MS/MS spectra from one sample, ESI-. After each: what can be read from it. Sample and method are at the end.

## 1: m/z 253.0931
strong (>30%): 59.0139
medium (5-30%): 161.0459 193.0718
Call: Ion formula C9H17O8-; adduct and structure open. Likely class: Organooxygen compounds. Energy setting: 27.5.
Assigned peaks: m/z 193.0718 C7H13O6- loss of C2H4O2; m/z 161.0459 C6H9O5- loss of C3H8O3; m/z 59.0139 C2H3O2-

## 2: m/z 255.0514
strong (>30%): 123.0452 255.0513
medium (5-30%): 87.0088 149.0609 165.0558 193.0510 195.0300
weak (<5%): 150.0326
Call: Ion formula C11H11O7-; adduct and structure open. Likely class: Phenylpropanoic acids. Energy setting: 27.5.
Assigned peaks: m/z 255.0513 precursor; m/z 195.0300 C9H7O5- loss of C2H4O2; m/z 193.0510 C10H9O4- loss of CH2O3; m/z 165.0558 C9H9O3- loss of C2H2O4; m/z 149.0609 C9H9O2-; m/z 123.0452 C7H7O2-; m/z 87.0088 C3H3O3-

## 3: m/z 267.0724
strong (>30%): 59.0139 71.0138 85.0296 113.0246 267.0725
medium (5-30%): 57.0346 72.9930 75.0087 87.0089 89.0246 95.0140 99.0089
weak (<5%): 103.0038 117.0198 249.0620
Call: Likely formula C9H16O9 ([M-H]-, ion C9H15O9-). Energy setting: 27.5.
Possible structures for C9H16O9 [M-H]- (probability): O=C(O)C1OC(OCC(O)CO)C(O)C(O)C1O (in silico) (6%); O=C(O)C1OC(C(O)C(O)CO)C(O)C(O)C1O (5%); O=C(O)C1OC(OC(CO)CO)C(O)C(O)C1O (in silico) (4%); not listed (85%)
Assigned peaks: m/z 267.0725 precursor; m/z 249.0620 C9H13O8- loss of H2O; m/z 117.0198 C4H5O4-; m/z 113.0246 C5H5O3-; m/z 103.0038 C3H3O4-; m/z 99.0089 C4H3O3-; m/z 95.0140 C5H3O2-; m/z 89.0246 C3H5O3-; m/z 87.0089 C3H3O3-; m/z 85.0296 C4H5O2-; m/z 75.0087 C2H3O3-; m/z 72.9930 C2HO3-; m/z 71.0138 C3H3O2-; m/z 59.0139 C2H3O2-; m/z 57.0346 C3H5O-

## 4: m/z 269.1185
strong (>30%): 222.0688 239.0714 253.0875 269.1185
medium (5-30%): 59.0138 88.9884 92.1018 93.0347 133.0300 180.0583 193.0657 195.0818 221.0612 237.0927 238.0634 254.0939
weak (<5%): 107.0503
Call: Ion formula C17H17O3-; adduct and structure open. Energy setting: 27.5.
Assigned peaks: m/z 269.1185 precursor; m/z 253.0875 C16H13O3- loss of CH4; m/z 239.0714 C15H11O3- loss of C2H6; m/z 237.0927 C16H13O2- loss of CH4O; m/z 222.0688 C15H10O2-•; m/z 221.0612 C15H9O2- loss of C2H8O; m/z 195.0818 C14H11O- loss of C3H6O2; m/z 193.0657 C14H9O- loss of C3H8O2; m/z 133.0300 C8H5O2-; m/z 107.0503 C7H7O-; m/z 93.0347 C6H5O-; m/z 59.0138 C2H3O2-

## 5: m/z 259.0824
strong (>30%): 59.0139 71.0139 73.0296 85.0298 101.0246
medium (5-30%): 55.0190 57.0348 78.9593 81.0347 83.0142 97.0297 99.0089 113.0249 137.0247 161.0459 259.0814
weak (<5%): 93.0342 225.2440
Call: Likely formula C11H16O7 ([M-H]-, ion C11H15O7-). Energy setting: 27.5.
Possible structures for C11H16O7 [M-H]- (probability): beta-Furfuryl-beta-glucoside, OCC1OC(OCc2ccoc2)C(O)C(O)C1O (24%); not listed (76%)
Assigned peaks: m/z 259.0814 precursor; m/z 161.0459 C6H9O5- loss of C5H6O2; m/z 137.0247 C7H5O3-; m/z 113.0249 C5H5O3-; m/z 101.0246 C4H5O3-; m/z 99.0089 C4H3O3-; m/z 97.0297 C5H5O2-; m/z 93.0342 C6H5O-; m/z 85.0298 C4H5O2-; m/z 83.0142 C4H3O2-; m/z 81.0347 C5H5O-; m/z 73.0296 C3H5O2-; m/z 71.0139 C3H3O2-; m/z 59.0139 C2H3O2-; m/z 57.0348 C3H5O-; m/z 55.0190 C3H3O-

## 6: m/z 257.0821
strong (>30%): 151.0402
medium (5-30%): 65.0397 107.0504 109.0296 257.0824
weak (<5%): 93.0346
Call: Ion formula C15H13O4-; adduct and structure open. Likely class: Linear 1,3-diarylpropanoids. Energy setting: 27.5.
Assigned peaks: m/z 257.0824 precursor; m/z 151.0402 C8H7O3-; m/z 109.0296 C6H5O2-; m/z 107.0504 C7H7O-; m/z 93.0346 C6H5O-; m/z 65.0397 C5H5-

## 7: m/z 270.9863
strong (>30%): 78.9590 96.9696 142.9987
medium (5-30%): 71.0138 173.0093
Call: Likely formula C6H9O10P ([M-H]-, ion C6H8O10P-). Energy setting: 27.5.
Possible structures for C6H9O10P [M-H]- (probability): O=C1OC(C(O)(CO)OP(=O)(O)O)C(O)=C1O (10%); O=C1OC(C(O)CO)C(O)=C1OOP(=O)(O)O (5%); O=C1OC(CO)(C(O)OP(=O)(O)O)C(O)=C1O (in silico) (5%); O=C1OC(OP(=O)(O)O)(C(O)CO)C(O)=C1O (in silico) (3%); not listed (77%)
Assigned peaks: m/z 173.0093 C6H5O6- loss of H3PO4; m/z 142.9987 C5H3O5-; m/z 96.9696 H2O4P-; m/z 78.9590 O3P-; m/z 71.0138 C3H3O2-

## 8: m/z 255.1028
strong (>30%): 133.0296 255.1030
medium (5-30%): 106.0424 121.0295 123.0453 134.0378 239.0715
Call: Ion formula C16H15O3-; adduct and structure open. Energy setting: 27.5.
Assigned peaks: m/z 255.1030 precursor; m/z 239.0715 C15H11O3- loss of CH4; m/z 133.0296 C8H5O2-; m/z 123.0453 C7H7O2-; m/z 121.0295 C7H5O2-

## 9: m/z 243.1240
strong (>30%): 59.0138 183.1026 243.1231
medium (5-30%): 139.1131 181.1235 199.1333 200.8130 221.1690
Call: Ion formula C12H19O5-; adduct and structure open. Energy setting: 27.5.
Assigned peaks: m/z 243.1231 precursor; m/z 199.1333 C11H19O3- loss of CO2; m/z 183.1026 C10H15O3- loss of C2H4O2; m/z 181.1235 C11H17O2- loss of CH2O3; m/z 139.1131 C9H15O-; m/z 59.0138 C2H3O2-

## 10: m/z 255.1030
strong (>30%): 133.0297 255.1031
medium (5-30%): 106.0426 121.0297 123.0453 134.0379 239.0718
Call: Ion formula C16H15O3-; adduct and structure open. Energy setting: 27.5.
Assigned peaks: m/z 255.1031 precursor; m/z 239.0718 C15H11O3- loss of CH4; m/z 133.0297 C8H5O2-; m/z 123.0453 C7H7O2-; m/z 121.0297 C7H5O2-

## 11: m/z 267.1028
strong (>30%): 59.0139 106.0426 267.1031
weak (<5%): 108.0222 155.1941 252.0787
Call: Ion formula C17H15O3-; adduct and structure open. Energy setting: 27.5.
Assigned peaks: m/z 267.1031 precursor; m/z 108.0222 C6H4O2-•; m/z 106.0426 C7H6O-•; m/z 59.0139 C2H3O2-

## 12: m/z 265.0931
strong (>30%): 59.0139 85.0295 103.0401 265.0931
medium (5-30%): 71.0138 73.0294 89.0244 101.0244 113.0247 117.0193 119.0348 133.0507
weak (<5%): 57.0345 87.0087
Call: Likely formula C10H18O8 ([M-H]-, ion C10H17O8-). Likely class: Organooxygen compounds. Energy setting: 27.5.
Possible structures for C10H18O8 [M-H]- (probability): CC(C)(OC1OC(CO)C(O)C(O)C1O)C(=O)O (23%); not listed (77%)
Assigned peaks: m/z 265.0931 precursor; m/z 133.0507 C5H9O4-; m/z 119.0348 C4H7O4-; m/z 117.0193 C4H5O4-; m/z 113.0247 C5H5O3-; m/z 103.0401 C4H7O3-; m/z 101.0244 C4H5O3-; m/z 89.0244 C3H5O3-; m/z 87.0087 C3H3O3-; m/z 85.0295 C4H5O2-; m/z 73.0294 C3H5O2-; m/z 71.0138 C3H3O2-; m/z 59.0139 C2H3O2-; m/z 57.0345 C3H5O-

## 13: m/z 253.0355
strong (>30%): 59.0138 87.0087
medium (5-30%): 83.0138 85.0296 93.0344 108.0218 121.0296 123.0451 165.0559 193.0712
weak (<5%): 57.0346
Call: Likely formula C11H10O7 ([M-H]-, ion C11H9O7-). Energy setting: 27.5.
Assigned peaks: m/z 165.0559 C9H9O3- loss of C2O4; m/z 123.0451 C7H7O2-; m/z 121.0296 C7H5O2-; m/z 108.0218 C6H4O2-•; m/z 93.0344 C6H5O-; m/z 87.0087 C3H3O3-; m/z 85.0296 C4H5O2-; m/z 83.0138 C4H3O2-; m/z 59.0138 C2H3O2-; m/z 57.0346 C3H5O-

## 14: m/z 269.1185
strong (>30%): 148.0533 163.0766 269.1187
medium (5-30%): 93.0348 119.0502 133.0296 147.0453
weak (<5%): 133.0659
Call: Likely formula C17H18O3 ([M-H]-, ion C17H17O3-). Energy setting: 27.5.
Possible structures for C17H18O3 [M-H]- (probability): COc1ccc2c(c1)OCC(Cc1ccc(O)cc1)C2 (in silico) (18%); 4-[2-(6-methoxy-2,3-dihydro-1-benzofuran-2-yl)ethyl]phenol, COc1ccc2c(c1)OC(CCc1ccc(O)cc1)C2 (4%); not listed (78%)
Assigned peaks: m/z 269.1187 precursor; m/z 163.0766 C10H11O2-; m/z 148.0533 C9H8O2-•; m/z 147.0453 C9H7O2-; m/z 133.0659 C9H9O-; m/z 133.0296 C8H5O2-; m/z 119.0502 C8H7O-; m/z 93.0348 C6H5O-

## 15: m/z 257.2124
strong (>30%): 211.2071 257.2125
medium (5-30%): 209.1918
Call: Ion formula C15H29O3-; adduct and structure open. Likely class: Fatty Acyls. Energy setting: 27.5.
Assigned peaks: m/z 257.2125 precursor; m/z 211.2071 C14H27O- loss of CH2O2; m/z 209.1918 C14H25O- loss of CH4O2

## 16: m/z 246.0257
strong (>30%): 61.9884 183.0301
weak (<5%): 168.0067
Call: The ion is best explained as C8H8NO8-. Energy setting: 27.5.

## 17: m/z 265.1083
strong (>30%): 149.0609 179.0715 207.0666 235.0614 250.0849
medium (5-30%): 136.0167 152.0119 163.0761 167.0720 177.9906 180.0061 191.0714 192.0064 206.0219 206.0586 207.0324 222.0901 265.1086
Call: Ion formula C14H17O5-; adduct and structure open. Energy setting: 27.5.
Assigned peaks: m/z 265.1086 precursor; m/z 250.0849 C13H14O5-•; m/z 235.0614 C12H11O5- loss of C2H6; m/z 207.0666 C11H11O4- loss of C3H6O; m/z 206.0586 C11H10O4-•; m/z 191.0714 C11H11O3- loss of C3H6O2; m/z 179.0715 C10H11O3- loss of C4H6O2; m/z 167.0720 C9H11O3- loss of C5H6O2; m/z 163.0761 C10H11O2-; m/z 152.0119 C7H4O4-•; m/z 149.0609 C9H9O2-

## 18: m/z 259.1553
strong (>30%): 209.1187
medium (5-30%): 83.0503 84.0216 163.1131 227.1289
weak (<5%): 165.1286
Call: Likely formula C13H24O5 ([M-H]-, ion C13H23O5-). Energy setting: 27.5.
Assigned peaks: m/z 227.1289 C12H19O4- loss of CH4O; m/z 209.1187 C12H17O3- loss of CH6O2; m/z 165.1286 C11H17O- loss of C2H6O4; m/z 163.1131 C11H15O- loss of C2H8O4; m/z 83.0503 C5H7O-

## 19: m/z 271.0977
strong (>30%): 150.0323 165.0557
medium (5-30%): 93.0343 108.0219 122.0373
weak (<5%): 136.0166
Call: Ion formula C16H15O4-; adduct and structure open. Energy setting: 27.5.
Assigned peaks: m/z 165.0557 C9H9O3-; m/z 150.0323 C8H6O3-•; m/z 122.0373 C7H6O2-•; m/z 93.0343 C6H5O-

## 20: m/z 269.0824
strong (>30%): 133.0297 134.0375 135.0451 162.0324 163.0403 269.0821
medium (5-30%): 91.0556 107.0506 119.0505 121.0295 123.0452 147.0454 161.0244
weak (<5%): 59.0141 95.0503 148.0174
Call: Level 3: related to the [M-H]- ion of 1-(2,4-dihydroxy-5-methylphenyl)-2-(4-methylphenoxy)ethanone, Cc1ccc(OCC(=O)c2cc(C)c(O)cc2O)cc1, with -H2 (-2.0157 Da). Formula C16H14O4, [M-H]-. Treat the relationship as a lead only. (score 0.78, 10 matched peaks). Energy setting: 27.5.
Assigned peaks: m/z 269.0821 precursor; m/z 163.0403 C9H7O3-; m/z 162.0324 C9H6O3-•; m/z 161.0244 C9H5O3-; m/z 147.0454 C9H7O2-; m/z 135.0451 C8H7O2-; m/z 134.0375 C8H6O2-•; m/z 133.0297 C8H5O2-; m/z 123.0452 C7H7O2-; m/z 121.0295 C7H5O2-; m/z 107.0506 C7H7O-; m/z 91.0556 C7H7-

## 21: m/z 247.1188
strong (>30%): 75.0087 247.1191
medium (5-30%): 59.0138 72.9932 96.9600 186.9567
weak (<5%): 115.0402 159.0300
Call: Likely formula C11H20O6 ([M-H]-, ion C11H19O6-). Energy setting: 27.5.
Possible structures for C11H20O6 [M-H]- (probability): 2,3-dihydroxyundecanedioic acid, O=C(O)CCCCCCCC(O)C(O)C(=O)O (11%); CCC(C)(C)C1OC(C(=O)O)C(O)C(O)C1O (6%); 3,4,5-trihydroxy-6-pentan-2-yloxane-2-carboxylic acid, CCCC(C)C1OC(C(=O)O)C(O)C(O)C1O (3%); not listed (80%)
Assigned peaks: m/z 247.1191 precursor; m/z 159.0300 C6H7O5- loss of C5H12O; m/z 115.0402 C5H7O3-; m/z 75.0087 C2H3O3-; m/z 72.9932 C2HO3-; m/z 59.0138 C2H3O2-

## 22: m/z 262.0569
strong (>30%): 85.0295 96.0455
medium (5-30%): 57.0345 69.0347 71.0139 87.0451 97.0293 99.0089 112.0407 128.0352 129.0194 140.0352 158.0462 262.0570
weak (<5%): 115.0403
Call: Likely formula C9H13NO8 ([M-H]-, ion C9H12NO8-). Energy setting: 27.5.
Possible structures for C9H13NO8 [M-H]- (probability): Ascorbalamic acid, O=C(O)C1CC(O)(C2(O)OCC(O)C2O)C(=O)N1 (27%); O=C1NC(=O)C(C2OC(CO)C(O)C(O)C2O)O1 (5%); not listed (68%)
Assigned peaks: m/z 262.0570 precursor; m/z 158.0462 C6H8NO4-; m/z 140.0352 C6H6NO3-; m/z 129.0194 C5H5O4-; m/z 128.0352 C5H6NO3-; m/z 115.0403 C5H7O3-; m/z 112.0407 C5H6NO2-; m/z 99.0089 C4H3O3-; m/z 97.0293 C5H5O2-; m/z 96.0455 C5H6NO-; m/z 87.0451 C4H7O2-; m/z 85.0295 C4H5O2-; m/z 71.0139 C3H3O2-; m/z 69.0347 C4H5O-; m/z 57.0345 C3H5O-

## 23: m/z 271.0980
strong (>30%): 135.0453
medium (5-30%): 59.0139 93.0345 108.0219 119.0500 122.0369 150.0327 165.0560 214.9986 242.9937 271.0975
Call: Ion formula C16H15O4-; adduct and structure open. Likely class: Linear 1,3-diarylpropanoids. Energy setting: 27.5.
Assigned peaks: m/z 271.0975 precursor; m/z 165.0560 C9H9O3-; m/z 150.0327 C8H6O3-•; m/z 135.0453 C8H7O2-; m/z 119.0500 C8H7O-; m/z 93.0345 C6H5O-; m/z 59.0139 C2H3O2-

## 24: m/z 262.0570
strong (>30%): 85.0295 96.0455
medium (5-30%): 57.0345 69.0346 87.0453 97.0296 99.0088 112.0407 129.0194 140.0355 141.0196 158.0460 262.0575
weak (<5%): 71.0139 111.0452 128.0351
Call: Likely formula C9H13NO8 ([M-H]-, ion C9H12NO8-). Energy setting: 27.5.
Possible structures for C9H13NO8 [M-H]- (probability): Ascorbalamic acid, O=C(O)C1CC(O)(C2(O)OCC(O)C2O)C(=O)N1 (27%); O=C1NC(=O)C(C2OC(CO)C(O)C(O)C2O)O1 (5%); not listed (68%)
Assigned peaks: m/z 262.0575 precursor; m/z 158.0460 C6H8NO4-; m/z 141.0196 C6H5O4-; m/z 140.0355 C6H6NO3-; m/z 129.0194 C5H5O4-; m/z 128.0351 C5H6NO3-; m/z 112.0407 C5H6NO2-; m/z 111.0452 C6H7O2-; m/z 99.0088 C4H3O3-; m/z 97.0296 C5H5O2-; m/z 96.0455 C5H6NO-; m/z 87.0453 C4H7O2-; m/z 85.0295 C4H5O2-; m/z 71.0139 C3H3O2-; m/z 69.0346 C4H5O-; m/z 57.0345 C3H5O-

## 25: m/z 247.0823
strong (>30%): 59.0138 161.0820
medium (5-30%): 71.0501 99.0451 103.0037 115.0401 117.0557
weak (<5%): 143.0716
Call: Likely formula C10H16O7 ([M-H]-, ion C10H15O7-). Energy setting: 27.5.
Assigned peaks: m/z 161.0820 C7H13O4- loss of C3H2O3; m/z 143.0716 C7H11O3-; m/z 117.0557 C5H9O3-; m/z 115.0401 C5H7O3-; m/z 103.0037 C3H3O4-; m/z 99.0451 C5H7O2-; m/z 71.0501 C4H7O-; m/z 59.0138 C2H3O2-

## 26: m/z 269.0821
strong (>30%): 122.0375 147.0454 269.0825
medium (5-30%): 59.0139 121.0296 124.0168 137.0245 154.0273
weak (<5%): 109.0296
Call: Ion formula C16H13O4-; adduct and structure open. Energy setting: 27.5.
Assigned peaks: m/z 269.0825 precursor; m/z 154.0273 C7H6O4-•; m/z 147.0454 C9H7O2-; m/z 137.0245 C7H5O3-; m/z 122.0375 C7H6O2-•; m/z 121.0296 C7H5O2-; m/z 109.0296 C6H5O2-; m/z 59.0139 C2H3O2-

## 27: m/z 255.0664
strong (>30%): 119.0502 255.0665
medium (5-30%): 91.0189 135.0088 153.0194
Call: Ion formula C15H11O4-; adduct and structure open. Energy setting: 27.5.
Assigned peaks: m/z 255.0665 precursor; m/z 153.0194 C7H5O4-; m/z 119.0502 C8H7O-

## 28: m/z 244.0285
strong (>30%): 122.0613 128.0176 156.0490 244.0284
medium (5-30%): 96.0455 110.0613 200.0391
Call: Likely formula C9H11NO5S ([M-H]-, ion C9H10NO5S-). Likely class: Carboxylic acids and derivatives. Energy setting: 27.5.
Possible structures for C9H11NO5S [M-H]- (probability): O=C(O)C1CC(=O)N2C(C1)SCC2C(=O)O (7%); Cc1sc(=O)n(C(CC(=O)O)C(=O)O)c1C (in silico) (6%); not listed (87%)
Assigned peaks: m/z 244.0284 precursor; m/z 200.0391 C8H10NO3S- loss of CO2; m/z 156.0490 C7H10NOS- loss of C2O4; m/z 128.0176 C5H6NOS-; m/z 122.0613 C7H8NO-; m/z 110.0613 C6H8NO-; m/z 96.0455 C5H6NO-

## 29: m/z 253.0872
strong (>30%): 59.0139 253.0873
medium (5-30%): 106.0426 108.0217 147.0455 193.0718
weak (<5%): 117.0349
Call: Likely formula C16H14O3 ([M-H]-, ion C16H13O3-). Energy setting: 27.5.
Assigned peaks: m/z 253.0873 precursor; m/z 147.0455 C9H7O2-; m/z 117.0349 C8H5O-; m/z 108.0217 C6H4O2-•; m/z 106.0426 C7H6O-•; m/z 59.0139 C2H3O2-

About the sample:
Species named by the depositors: Cercis glabra
Acquired on: Q Exactive
Study: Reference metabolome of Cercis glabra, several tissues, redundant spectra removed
